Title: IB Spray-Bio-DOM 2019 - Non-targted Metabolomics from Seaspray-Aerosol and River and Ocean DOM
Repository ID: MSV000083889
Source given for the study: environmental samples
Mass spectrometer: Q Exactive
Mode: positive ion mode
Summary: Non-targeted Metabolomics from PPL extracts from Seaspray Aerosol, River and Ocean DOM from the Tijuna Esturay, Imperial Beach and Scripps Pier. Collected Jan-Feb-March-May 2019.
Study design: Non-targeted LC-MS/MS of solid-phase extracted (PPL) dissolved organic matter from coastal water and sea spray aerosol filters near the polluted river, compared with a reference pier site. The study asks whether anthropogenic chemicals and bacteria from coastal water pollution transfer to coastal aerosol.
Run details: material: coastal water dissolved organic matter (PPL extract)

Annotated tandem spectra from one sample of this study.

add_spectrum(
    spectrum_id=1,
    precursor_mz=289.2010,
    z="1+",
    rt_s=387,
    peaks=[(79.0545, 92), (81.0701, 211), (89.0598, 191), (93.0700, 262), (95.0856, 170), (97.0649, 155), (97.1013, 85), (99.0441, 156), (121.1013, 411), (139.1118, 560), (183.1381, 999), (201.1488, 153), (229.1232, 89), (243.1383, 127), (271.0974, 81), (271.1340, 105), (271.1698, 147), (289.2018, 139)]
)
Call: The ion is C15H29O5+. Likely class: Fatty Acyls. Estimated probability 0.99.
Peaks:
79.0545 = C6H7+
81.0701 = C6H9+
89.0598 = C4H9O2+
93.0700 = C7H9+
95.0856 = C7H11+
97.0649 = C6H9O+
97.1013 = C7H13+
99.0441 = C5H7O2+
121.1013 = C9H13+
139.1118 = C9H15O+
183.1381 = C11H19O2+
201.1488 = C11H21O3+
289.2018 = precursor

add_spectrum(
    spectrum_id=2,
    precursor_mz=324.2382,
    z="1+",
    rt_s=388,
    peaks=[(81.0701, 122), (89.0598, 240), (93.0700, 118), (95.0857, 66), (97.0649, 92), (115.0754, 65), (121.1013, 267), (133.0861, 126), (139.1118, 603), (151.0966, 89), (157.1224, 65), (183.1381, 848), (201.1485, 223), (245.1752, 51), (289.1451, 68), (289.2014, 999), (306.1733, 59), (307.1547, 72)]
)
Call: Likely formula C15H30O6 ([M+NH4]+, ion C15H34NO6+). Likely class: Fatty Acyls. Estimated probability 0.99.
Peaks:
81.0701 = C6H9+
89.0598 = C4H9O2+
93.0700 = C7H9+
95.0857 = C7H11+
97.0649 = C6H9O+
115.0754 = C6H11O2+
121.1013 = C9H13+
133.0861 = C6H13O3+
139.1118 = C9H15O+
151.0966 = C6H15O4+
157.1224 = C9H17O2+
245.1752 = C13H25O4+
289.2014 = C15H29O5+
Candidates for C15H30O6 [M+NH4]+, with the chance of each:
O=C(CCCCCCCCO)OCCOCCOCCO (in silico), p=0.07
O=C(O)CCCCCCCCOCCOCCOCCO (in silico), p=0.03
other, p=0.90

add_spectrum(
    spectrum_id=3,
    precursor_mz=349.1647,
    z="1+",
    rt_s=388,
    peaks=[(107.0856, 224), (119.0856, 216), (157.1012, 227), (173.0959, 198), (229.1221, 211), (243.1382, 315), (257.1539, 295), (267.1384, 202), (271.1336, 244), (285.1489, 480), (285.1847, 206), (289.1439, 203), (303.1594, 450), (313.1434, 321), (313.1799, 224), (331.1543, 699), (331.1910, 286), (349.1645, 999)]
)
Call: The ion is C19H25O6+. Estimated probability 1.00.
Peaks:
107.0856 = C8H11+
119.0856 = C9H11+
157.1012 = C12H13+
173.0959 = C12H13O+
229.1221 = C15H17O2+
243.1382 = C16H19O2+
257.1539 = C17H21O2+
267.1384 = C18H19O2+
271.1336 = C17H19O3+
285.1489 = C18H21O3+
289.1439 = C17H21O4+
303.1594 = C18H23O4+
313.1434 = C19H21O4+
331.1543 = C19H23O5+
349.1645 = precursor

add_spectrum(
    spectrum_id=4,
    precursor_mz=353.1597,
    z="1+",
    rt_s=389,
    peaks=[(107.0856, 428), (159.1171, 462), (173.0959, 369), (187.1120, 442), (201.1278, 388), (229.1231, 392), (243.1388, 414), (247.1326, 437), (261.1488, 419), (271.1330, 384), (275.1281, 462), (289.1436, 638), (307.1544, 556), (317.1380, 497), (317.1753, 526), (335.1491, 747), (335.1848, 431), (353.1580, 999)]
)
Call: Likely formula C18H24O7 ([M+H]+, ion C18H25O7+). Estimated probability 0.88.
Peaks:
107.0856 = C8H11+
159.1171 = C12H15+
173.0959 = C12H13O+
187.1120 = C13H15O+
201.1278 = C14H17O+
229.1231 = C15H17O2+
243.1388 = C16H19O2+
247.1326 = C15H19O3+
261.1488 = C16H21O3+
271.1330 = C17H19O3+
275.1281 = C16H19O4+
289.1436 = C17H21O4+
307.1544 = C17H23O5+
317.1380 = C18H21O5+
335.1491 = C18H23O6+
353.1580 = precursor

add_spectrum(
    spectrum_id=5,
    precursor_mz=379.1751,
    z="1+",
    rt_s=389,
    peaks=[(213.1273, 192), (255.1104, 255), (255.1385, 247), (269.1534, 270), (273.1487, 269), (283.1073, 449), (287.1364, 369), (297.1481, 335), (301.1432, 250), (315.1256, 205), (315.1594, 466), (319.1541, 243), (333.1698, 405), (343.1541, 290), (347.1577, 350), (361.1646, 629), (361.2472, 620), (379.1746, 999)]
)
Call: Likely formula C20H26O7 ([M+H]+, ion C20H27O7+). Estimated probability 0.92.
Peaks:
213.1273 = C15H17O+
255.1385 = C17H19O2+
269.1534 = C18H21O2+
273.1487 = C17H21O3+
297.1481 = C19H21O3+
301.1432 = C18H21O4+
315.1594 = C19H23O4+
319.1541 = C18H23O5+
333.1698 = C19H25O5+
343.1541 = C20H23O5+
361.1646 = C20H25O6+
379.1746 = precursor

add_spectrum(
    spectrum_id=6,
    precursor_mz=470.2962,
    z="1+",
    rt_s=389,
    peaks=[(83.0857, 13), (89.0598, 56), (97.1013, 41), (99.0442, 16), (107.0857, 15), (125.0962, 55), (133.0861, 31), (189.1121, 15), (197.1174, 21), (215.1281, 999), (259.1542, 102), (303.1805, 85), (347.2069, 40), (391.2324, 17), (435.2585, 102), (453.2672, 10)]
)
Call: Likely formula C21H40O10 ([M+NH4]+, ion C21H44NO10+). Estimated probability 0.98.
Peaks:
89.0598 = C4H9O2+
97.1013 = C7H13+
125.0962 = C8H13O+
215.1281 = C11H19O4+
435.2585 = C21H39O9+
Candidates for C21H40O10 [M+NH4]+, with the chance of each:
O=C(O)CCCCCCCC(=O)OCCOCCOCCOCCOCCOCCO (in silico), p=0.21
other, p=0.79

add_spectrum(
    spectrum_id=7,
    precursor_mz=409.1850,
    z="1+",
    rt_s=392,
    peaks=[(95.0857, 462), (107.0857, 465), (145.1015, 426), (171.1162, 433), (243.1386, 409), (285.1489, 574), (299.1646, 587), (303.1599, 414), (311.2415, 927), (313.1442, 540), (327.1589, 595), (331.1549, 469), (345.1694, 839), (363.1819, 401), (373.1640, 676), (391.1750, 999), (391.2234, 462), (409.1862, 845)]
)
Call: Likely formula C21H28O8 ([M+H]+, ion C21H29O8+). Estimated probability 0.93.
Peaks:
95.0857 = C7H11+
107.0857 = C8H11+
145.1015 = C11H13+
171.1162 = C13H15+
243.1386 = C16H19O2+
285.1489 = C18H21O3+
299.1646 = C19H23O3+
303.1599 = C18H23O4+
313.1442 = C19H21O4+
327.1589 = C20H23O4+
331.1549 = C19H23O5+
345.1694 = C20H25O5+
373.1640 = C21H25O6+
391.1750 = C21H27O7+
409.1862 = precursor

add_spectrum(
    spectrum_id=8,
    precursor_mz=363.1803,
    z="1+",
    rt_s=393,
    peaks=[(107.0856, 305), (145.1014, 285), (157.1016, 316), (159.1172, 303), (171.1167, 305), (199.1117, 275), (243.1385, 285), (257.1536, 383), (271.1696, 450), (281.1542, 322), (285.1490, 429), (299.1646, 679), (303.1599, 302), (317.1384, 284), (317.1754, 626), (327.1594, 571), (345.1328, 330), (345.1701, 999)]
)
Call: Unknown.

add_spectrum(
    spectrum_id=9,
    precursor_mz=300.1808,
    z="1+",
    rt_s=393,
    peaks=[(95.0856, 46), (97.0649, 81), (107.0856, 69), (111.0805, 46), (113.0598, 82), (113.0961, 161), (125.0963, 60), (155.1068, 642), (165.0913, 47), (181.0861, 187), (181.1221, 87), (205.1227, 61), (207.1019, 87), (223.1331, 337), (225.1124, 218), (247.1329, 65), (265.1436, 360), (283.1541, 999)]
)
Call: Likely formula C15H22O5 ([M+NH4]+, ion C15H26NO5+). Estimated probability 0.99.
Peaks:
95.0856 = C7H11+
97.0649 = C6H9O+
107.0856 = C8H11+
111.0805 = C7H11O+
113.0598 = C6H9O2+
113.0961 = C7H13O+
125.0963 = C8H13O+
155.1068 = C9H15O2+
165.0913 = C10H13O2+
181.0861 = C10H13O3+
181.1221 = C11H17O2+
205.1227 = C13H17O2+
207.1019 = C12H15O3+
223.1331 = C13H19O3+
225.1124 = C12H17O4+
247.1329 = C15H19O3+
265.1436 = C15H21O4+
283.1541 = C15H23O5+

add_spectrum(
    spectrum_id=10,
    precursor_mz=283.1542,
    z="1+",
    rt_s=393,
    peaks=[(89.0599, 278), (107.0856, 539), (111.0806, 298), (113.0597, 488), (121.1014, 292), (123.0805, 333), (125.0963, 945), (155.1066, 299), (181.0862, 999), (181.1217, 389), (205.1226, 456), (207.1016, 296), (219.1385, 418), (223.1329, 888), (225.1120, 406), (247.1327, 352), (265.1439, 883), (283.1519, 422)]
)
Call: The ion is C15H23O5+. Estimated probability 1.00.
Peaks:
89.0599 = C4H9O2+
107.0856 = C8H11+
111.0806 = C7H11O+
113.0597 = C6H9O2+
121.1014 = C9H13+
123.0805 = C8H11O+
125.0963 = C8H13O+
155.1066 = C9H15O2+
181.0862 = C10H13O3+
181.1217 = C11H17O2+
205.1226 = C13H17O2+
207.1016 = C12H15O3+
219.1385 = C14H19O2+
223.1329 = C13H19O3+
225.1120 = C12H17O4+
247.1327 = C15H19O3+
265.1439 = C15H21O4+
283.1519 = precursor

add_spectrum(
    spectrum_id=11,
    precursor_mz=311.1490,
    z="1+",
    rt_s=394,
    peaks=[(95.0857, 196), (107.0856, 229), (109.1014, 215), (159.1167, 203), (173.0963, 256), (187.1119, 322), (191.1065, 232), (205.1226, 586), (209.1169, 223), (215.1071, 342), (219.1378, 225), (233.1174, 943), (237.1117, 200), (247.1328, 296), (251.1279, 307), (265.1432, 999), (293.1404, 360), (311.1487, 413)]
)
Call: Likely formula C16H22O6 ([M+H]+, ion C16H23O6+). Estimated probability 0.96.
Peaks:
95.0857 = C7H11+
107.0856 = C8H11+
109.1014 = C8H13+
159.1167 = C12H15+
173.0963 = C12H13O+
187.1119 = C13H15O+
191.1065 = C12H15O2+
205.1226 = C13H17O2+
209.1169 = C12H17O3+
215.1071 = C14H15O2+
219.1378 = C14H19O2+
233.1174 = C14H17O3+
237.1117 = C13H17O4+
247.1328 = C15H19O3+
251.1279 = C14H19O4+
265.1432 = C15H21O4+
311.1487 = precursor

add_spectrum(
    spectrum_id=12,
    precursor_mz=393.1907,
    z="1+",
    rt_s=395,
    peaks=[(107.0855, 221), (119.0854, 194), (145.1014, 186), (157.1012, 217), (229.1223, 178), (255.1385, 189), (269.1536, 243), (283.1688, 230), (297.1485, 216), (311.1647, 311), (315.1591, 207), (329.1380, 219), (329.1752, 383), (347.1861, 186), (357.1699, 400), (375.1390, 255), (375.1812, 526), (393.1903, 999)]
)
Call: Likely formula C21H28O7 ([M+H]+, ion C21H29O7+). Likely class: Prenol lipids. Estimated probability 0.87.
Peaks:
107.0855 = C8H11+
119.0854 = C9H11+
145.1014 = C11H13+
157.1012 = C12H13+
229.1223 = C15H17O2+
255.1385 = C17H19O2+
269.1536 = C18H21O2+
283.1688 = C19H23O2+
297.1485 = C19H21O3+
311.1647 = C20H23O3+
315.1591 = C19H23O4+
329.1380 = C19H21O5+
329.1752 = C20H25O4+
347.1861 = C20H27O5+
357.1699 = C21H25O5+
375.1812 = C21H27O6+
393.1903 = precursor

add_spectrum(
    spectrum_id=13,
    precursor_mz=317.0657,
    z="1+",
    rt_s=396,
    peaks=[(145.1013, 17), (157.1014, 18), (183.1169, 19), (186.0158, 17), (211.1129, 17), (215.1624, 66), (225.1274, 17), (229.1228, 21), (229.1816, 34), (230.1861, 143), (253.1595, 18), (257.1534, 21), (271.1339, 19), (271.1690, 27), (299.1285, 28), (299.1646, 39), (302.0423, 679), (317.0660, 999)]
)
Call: The ion is C16H13O7+. Likely class: Flavonoids. Estimated probability 1.00.
Peaks:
302.0423 = C15H10O7+•
317.0660 = precursor

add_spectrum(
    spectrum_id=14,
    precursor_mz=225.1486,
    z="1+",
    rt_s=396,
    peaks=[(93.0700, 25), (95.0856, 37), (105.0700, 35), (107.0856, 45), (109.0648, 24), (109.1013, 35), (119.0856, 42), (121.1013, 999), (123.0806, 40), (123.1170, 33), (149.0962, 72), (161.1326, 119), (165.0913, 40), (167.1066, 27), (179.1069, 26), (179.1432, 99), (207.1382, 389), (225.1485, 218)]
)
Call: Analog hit: 2-Methyl-3-methoxy-4-phenylbutyric acid | COC(Cc1ccccc1)C(C)C(=O)O | [M+H]+ | delta +16.0313 | +CH4. Likely C13H20O3, observed as [M+H]+. The formula is firmer than the structure.
Peaks:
93.0700 = C7H9+
95.0856 = C7H11+
105.0700 = C8H9+
107.0856 = C8H11+
109.1013 = C8H13+
119.0856 = C9H11+
121.1013 = C9H13+
123.0806 = C8H11O+
123.1170 = C9H15+
149.0962 = C10H13O+
161.1326 = C12H17+
165.0913 = C10H13O2+
167.1066 = C10H15O2+
179.1069 = C11H15O2+
179.1432 = C12H19O+
207.1382 = C13H19O2+
225.1485 = precursor

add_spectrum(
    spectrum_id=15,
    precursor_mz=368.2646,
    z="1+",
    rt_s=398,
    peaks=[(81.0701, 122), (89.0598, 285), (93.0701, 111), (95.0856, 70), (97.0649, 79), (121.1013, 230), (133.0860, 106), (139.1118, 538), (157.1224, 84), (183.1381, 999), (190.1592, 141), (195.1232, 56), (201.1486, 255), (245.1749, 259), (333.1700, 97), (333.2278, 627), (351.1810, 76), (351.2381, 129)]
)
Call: Likely formula C17H34O7 ([M+NH4]+, ion C17H38NO7+). Estimated probability 0.99.
Peaks:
81.0701 = C6H9+
89.0598 = C4H9O2+
93.0701 = C7H9+
95.0856 = C7H11+
97.0649 = C6H9O+
121.1013 = C9H13+
133.0860 = C6H13O3+
139.1118 = C9H15O+
157.1224 = C9H17O2+
183.1381 = C11H19O2+
190.1592 = C13H20N+
195.1232 = C8H19O5+
201.1486 = C11H21O3+
333.2278 = C17H33O6+
351.2381 = C17H35O7+

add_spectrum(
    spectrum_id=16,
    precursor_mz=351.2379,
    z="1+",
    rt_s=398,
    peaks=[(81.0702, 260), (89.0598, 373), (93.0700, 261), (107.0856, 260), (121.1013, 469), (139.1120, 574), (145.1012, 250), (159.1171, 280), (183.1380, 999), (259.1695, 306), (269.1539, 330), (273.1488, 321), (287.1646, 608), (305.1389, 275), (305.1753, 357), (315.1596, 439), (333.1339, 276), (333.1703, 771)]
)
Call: Likely formula C17H34O7 ([M+H]+, ion C17H35O7+). Estimated probability 0.97.
Peaks:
81.0702 = C6H9+
89.0598 = C4H9O2+
93.0700 = C7H9+
107.0856 = C8H11+
121.1013 = C9H13+
139.1120 = C9H15O+
145.1012 = C11H13+
159.1171 = C12H15+
183.1380 = C11H19O2+

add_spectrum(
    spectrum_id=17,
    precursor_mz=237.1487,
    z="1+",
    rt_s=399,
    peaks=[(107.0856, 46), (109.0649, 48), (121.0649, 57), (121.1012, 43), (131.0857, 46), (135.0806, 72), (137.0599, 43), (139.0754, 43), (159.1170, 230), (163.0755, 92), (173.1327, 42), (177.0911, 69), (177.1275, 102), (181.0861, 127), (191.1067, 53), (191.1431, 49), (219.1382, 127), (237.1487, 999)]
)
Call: Likely formula C14H20O3 ([M+H]+, ion C14H21O3+). Estimated probability 0.90.
Peaks:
107.0856 = C8H11+
109.0649 = C7H9O+
121.0649 = C8H9O+
121.1012 = C9H13+
131.0857 = C10H11+
135.0806 = C9H11O+
137.0599 = C8H9O2+
139.0754 = C8H11O2+
159.1170 = C12H15+
163.0755 = C10H11O2+
173.1327 = C13H17+
177.0911 = C11H13O2+
177.1275 = C12H17O+
181.0861 = C10H13O3+
191.1067 = C12H15O2+
191.1431 = C13H19O+
219.1382 = C14H19O2+
237.1487 = precursor

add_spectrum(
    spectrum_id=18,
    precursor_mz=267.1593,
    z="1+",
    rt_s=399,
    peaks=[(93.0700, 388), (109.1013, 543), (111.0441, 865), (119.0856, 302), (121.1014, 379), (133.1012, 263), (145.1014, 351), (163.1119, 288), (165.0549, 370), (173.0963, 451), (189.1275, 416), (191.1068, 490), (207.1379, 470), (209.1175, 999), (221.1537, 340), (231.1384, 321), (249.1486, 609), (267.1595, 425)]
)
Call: Likely formula C15H22O4 ([M+H]+, ion C15H23O4+). Estimated probability 0.80.
Peaks:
93.0700 = C7H9+
109.1013 = C8H13+
111.0441 = C6H7O2+
119.0856 = C9H11+
121.1014 = C9H13+
133.1012 = C10H13+
145.1014 = C11H13+
163.1119 = C11H15O+
165.0549 = C9H9O3+
173.0963 = C12H13O+
189.1275 = C13H17O+
191.1068 = C12H15O2+
207.1379 = C13H19O2+
209.1175 = C12H17O3+
221.1537 = C14H21O2+
231.1384 = C15H19O2+
249.1486 = C15H21O3+
267.1595 = precursor

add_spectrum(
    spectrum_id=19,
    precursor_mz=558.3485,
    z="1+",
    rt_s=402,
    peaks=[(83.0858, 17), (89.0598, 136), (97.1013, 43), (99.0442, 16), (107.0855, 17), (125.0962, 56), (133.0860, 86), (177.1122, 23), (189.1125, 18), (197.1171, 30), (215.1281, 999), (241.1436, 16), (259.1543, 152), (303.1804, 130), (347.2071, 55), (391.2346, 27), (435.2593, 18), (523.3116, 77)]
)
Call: Likely formula C25H48O12 ([M+NH4]+, ion C25H52NO12+). Estimated probability 1.00.
Peaks:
89.0598 = C4H9O2+
97.1013 = C7H13+
125.0962 = C8H13O+
133.0860 = C6H13O3+
215.1281 = C11H19O4+
259.1543 = C13H23O5+
303.1804 = C15H27O6+
523.3116 = C25H47O11+
Candidates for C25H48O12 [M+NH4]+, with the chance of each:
O=C(O)CCCCCCCC(=O)OCCOCCOCCOCCOCCOCCOCCOCCO (in silico), p=0.13
O=C(CCCCCCCC(=O)OCCOCCOCCOCCO)OCCOCCOCCOCCO (in silico), p=0.09
other, p=0.78

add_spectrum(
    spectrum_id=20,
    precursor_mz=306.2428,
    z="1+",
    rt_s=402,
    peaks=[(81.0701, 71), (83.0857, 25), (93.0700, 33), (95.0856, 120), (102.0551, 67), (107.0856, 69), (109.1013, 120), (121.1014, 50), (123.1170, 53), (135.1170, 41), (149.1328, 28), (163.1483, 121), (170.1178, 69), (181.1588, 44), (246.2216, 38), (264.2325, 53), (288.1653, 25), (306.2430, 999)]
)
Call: The ion is C19H32NO2+. Estimated probability 0.99.
Peaks:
81.0701 = C6H9+
83.0857 = C6H11+
93.0700 = C7H9+
95.0856 = C7H11+
102.0551 = C4H8NO2+
107.0856 = C8H11+
109.1013 = C8H13+
121.1014 = C9H13+
123.1170 = C9H15+
135.1170 = C10H15+
149.1328 = C11H17+
163.1483 = C12H19+
170.1178 = C9H16NO2+
181.1588 = C12H21O+
246.2216 = C17H28N+
264.2325 = C17H30NO+
306.2430 = precursor

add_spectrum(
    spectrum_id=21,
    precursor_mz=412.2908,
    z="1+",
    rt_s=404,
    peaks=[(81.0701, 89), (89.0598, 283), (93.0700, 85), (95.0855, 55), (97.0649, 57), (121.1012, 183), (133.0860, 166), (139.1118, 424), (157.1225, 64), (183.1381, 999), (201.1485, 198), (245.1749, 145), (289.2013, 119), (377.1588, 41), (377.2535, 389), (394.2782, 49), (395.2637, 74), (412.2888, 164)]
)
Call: Likely formula C19H38O8 ([M+NH4]+, ion C19H42NO8+). Estimated probability 0.99.
Peaks:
81.0701 = C6H9+
89.0598 = C4H9O2+
93.0700 = C7H9+
95.0855 = C7H11+
97.0649 = C6H9O+
121.1012 = C9H13+
133.0860 = C6H13O3+
139.1118 = C9H15O+
157.1225 = C9H17O2+
183.1381 = C11H19O2+
201.1485 = C11H21O3+
377.2535 = C19H37O7+
395.2637 = C19H39O8+
412.2888 = precursor

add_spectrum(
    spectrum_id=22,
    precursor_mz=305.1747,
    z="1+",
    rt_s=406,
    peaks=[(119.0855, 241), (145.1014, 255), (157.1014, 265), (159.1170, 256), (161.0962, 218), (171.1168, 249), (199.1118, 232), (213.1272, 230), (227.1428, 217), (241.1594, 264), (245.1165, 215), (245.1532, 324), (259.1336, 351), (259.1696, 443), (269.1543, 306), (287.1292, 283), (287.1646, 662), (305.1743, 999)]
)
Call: The ion is C18H25O4+. Estimated probability 1.00.
Peaks:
119.0855 = C9H11+
145.1014 = C11H13+
157.1014 = C12H13+
159.1170 = C12H15+
161.0962 = C11H13O+
171.1168 = C13H15+
199.1118 = C14H15O+
213.1272 = C15H17O+
227.1428 = C16H19O+
241.1594 = C17H21O+
245.1165 = C15H17O3+
245.1532 = C16H21O2+
259.1336 = C16H19O3+
259.1696 = C17H23O2+
269.1543 = C18H21O2+
287.1646 = C18H23O3+
305.1743 = precursor

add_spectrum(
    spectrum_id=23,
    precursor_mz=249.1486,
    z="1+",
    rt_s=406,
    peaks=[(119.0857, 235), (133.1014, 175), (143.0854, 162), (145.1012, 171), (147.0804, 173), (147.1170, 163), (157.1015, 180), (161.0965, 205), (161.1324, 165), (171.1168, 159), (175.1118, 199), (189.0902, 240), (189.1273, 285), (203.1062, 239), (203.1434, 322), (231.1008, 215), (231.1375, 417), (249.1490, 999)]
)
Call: The ion is C15H21O3+. Likely class: Prenol lipids. Estimated probability 1.00.
Peaks:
119.0857 = C9H11+
133.1014 = C10H13+
143.0854 = C11H11+
145.1012 = C11H13+
147.0804 = C10H11O+
147.1170 = C11H15+
157.1015 = C12H13+
161.0965 = C11H13O+
161.1324 = C12H17+
171.1168 = C13H15+
175.1118 = C12H15O+
189.0902 = C12H13O2+
189.1273 = C13H17O+
203.1062 = C13H15O2+
203.1434 = C14H19O+
231.1375 = C15H19O2+
249.1490 = precursor

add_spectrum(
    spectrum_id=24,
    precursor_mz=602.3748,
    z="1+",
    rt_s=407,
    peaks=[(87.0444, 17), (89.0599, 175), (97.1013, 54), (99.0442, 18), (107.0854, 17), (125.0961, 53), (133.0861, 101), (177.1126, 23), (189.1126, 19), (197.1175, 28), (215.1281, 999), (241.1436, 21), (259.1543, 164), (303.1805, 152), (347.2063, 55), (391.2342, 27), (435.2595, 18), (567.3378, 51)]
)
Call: Likely formula C27H52O13 ([M+NH4]+, ion C27H56NO13+). Estimated probability 0.98.
Peaks:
89.0599 = C4H9O2+
97.1013 = C7H13+
125.0961 = C8H13O+
133.0861 = C6H13O3+
215.1281 = C11H19O4+
259.1543 = C13H23O5+
303.1805 = C15H27O6+
567.3378 = C27H51O12+
Candidates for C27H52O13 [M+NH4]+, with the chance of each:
O=C(O)CCCCCCCC(=O)OCCOCCOCCOCCOCCOCCOCCOCCOCCO (in silico), p=0.15
O=C(CCCCCCCC(=O)OCCOCCOCCOCCOCCO)OCCOCCOCCOCCO (in silico), p=0.07
other, p=0.78

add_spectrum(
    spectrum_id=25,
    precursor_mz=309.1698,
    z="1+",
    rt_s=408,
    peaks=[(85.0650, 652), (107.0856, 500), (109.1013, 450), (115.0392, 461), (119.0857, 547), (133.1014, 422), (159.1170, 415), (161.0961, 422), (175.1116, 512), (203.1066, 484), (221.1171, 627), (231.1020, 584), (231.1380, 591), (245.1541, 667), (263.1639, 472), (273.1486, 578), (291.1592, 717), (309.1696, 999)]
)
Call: The ion is C17H25O5+. Estimated probability 1.00.
Peaks:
85.0650 = C5H9O+
107.0856 = C8H11+
109.1013 = C8H13+
115.0392 = C5H7O3+
119.0857 = C9H11+
133.1014 = C10H13+
159.1170 = C12H15+
161.0961 = C11H13O+
175.1116 = C12H15O+
203.1066 = C13H15O2+
221.1171 = C13H17O3+
231.1020 = C14H15O3+
231.1380 = C15H19O2+
245.1541 = C16H21O2+
263.1639 = C16H23O3+
273.1486 = C17H21O3+
291.1592 = C17H23O4+
309.1696 = precursor

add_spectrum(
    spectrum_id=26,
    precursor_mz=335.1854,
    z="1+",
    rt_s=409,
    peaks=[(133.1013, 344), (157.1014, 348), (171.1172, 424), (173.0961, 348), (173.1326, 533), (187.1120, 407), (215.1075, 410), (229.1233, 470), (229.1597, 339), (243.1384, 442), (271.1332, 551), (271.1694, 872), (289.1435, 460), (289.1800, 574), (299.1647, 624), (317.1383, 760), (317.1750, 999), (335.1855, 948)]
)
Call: The ion is C19H27O5+. Estimated probability 1.00.
Peaks:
133.1013 = C10H13+
157.1014 = C12H13+
171.1172 = C13H15+
173.0961 = C12H13O+
173.1326 = C13H17+
187.1120 = C13H15O+
215.1075 = C14H15O2+
229.1233 = C15H17O2+
229.1597 = C16H21O+
243.1384 = C16H19O2+
271.1332 = C17H19O3+
271.1694 = C18H23O2+
289.1435 = C17H21O4+
289.1800 = C18H25O3+
299.1647 = C19H23O3+
317.1750 = C19H25O4+
335.1855 = precursor

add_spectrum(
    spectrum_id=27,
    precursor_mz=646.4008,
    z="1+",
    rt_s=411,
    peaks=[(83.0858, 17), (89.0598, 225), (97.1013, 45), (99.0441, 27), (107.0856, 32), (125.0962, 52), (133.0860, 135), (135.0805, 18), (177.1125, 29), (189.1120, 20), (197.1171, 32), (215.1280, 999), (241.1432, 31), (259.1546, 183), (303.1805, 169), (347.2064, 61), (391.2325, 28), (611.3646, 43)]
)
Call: Likely formula C29H56O14 ([M+NH4]+, ion C29H60NO14+). Estimated probability 0.99.
Peaks:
89.0598 = C4H9O2+
97.1013 = C7H13+
125.0962 = C8H13O+
133.0860 = C6H13O3+
215.1280 = C11H19O4+
259.1546 = C13H23O5+
303.1805 = C15H27O6+
347.2064 = C17H31O7+
611.3646 = C29H55O13+
Candidates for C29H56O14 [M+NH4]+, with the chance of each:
O=C(O)CCCCCCCC(=O)OCCOCCOCCOCCOCCOCCOCCOCCOCCOCCO (in silico), p=0.16
other, p=0.84

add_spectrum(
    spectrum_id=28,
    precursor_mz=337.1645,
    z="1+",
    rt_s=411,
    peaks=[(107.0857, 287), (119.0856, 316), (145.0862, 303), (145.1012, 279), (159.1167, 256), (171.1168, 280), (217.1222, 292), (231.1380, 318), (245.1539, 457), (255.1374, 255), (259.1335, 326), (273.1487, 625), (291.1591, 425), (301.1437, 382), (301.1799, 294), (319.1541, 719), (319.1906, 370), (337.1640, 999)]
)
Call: Likely formula C18H24O6 ([M+H]+, ion C18H25O6+). Estimated probability 0.97.
Peaks:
107.0857 = C8H11+
119.0856 = C9H11+
145.0862 = C7H13O3+
145.1012 = C11H13+
159.1167 = C12H15+
171.1168 = C13H15+
217.1222 = C14H17O2+
231.1380 = C15H19O2+
245.1539 = C16H21O2+
255.1374 = C17H19O2+
259.1335 = C16H19O3+
273.1487 = C17H21O3+
291.1591 = C17H23O4+
301.1437 = C18H21O4+
319.1541 = C18H23O5+
337.1640 = precursor

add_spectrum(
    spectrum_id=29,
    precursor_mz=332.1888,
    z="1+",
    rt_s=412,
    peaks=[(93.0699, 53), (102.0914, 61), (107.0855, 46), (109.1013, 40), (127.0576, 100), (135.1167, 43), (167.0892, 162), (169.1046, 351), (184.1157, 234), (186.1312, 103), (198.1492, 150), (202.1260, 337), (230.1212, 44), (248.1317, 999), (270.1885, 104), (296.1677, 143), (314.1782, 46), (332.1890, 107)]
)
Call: Likely formula C16H29NO4S ([M+H]+, ion C16H30NO4S+). Estimated probability 0.91.
Peaks:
93.0699 = C7H9+
102.0914 = C5H12NO+
107.0855 = C8H11+
109.1013 = C8H13+
127.0576 = C7H11S+
135.1167 = C10H15+
167.0892 = C10H15S+
169.1046 = C10H17S+
184.1157 = C10H18NS+
186.1312 = C10H20NS+
198.1492 = C11H20NO2+
202.1260 = C10H20NOS+
230.1212 = C11H20NO2S+
248.1317 = C11H22NO3S+
270.1885 = C15H28NOS+
296.1677 = C16H26NO2S+
314.1782 = C16H28NO3S+
332.1890 = precursor
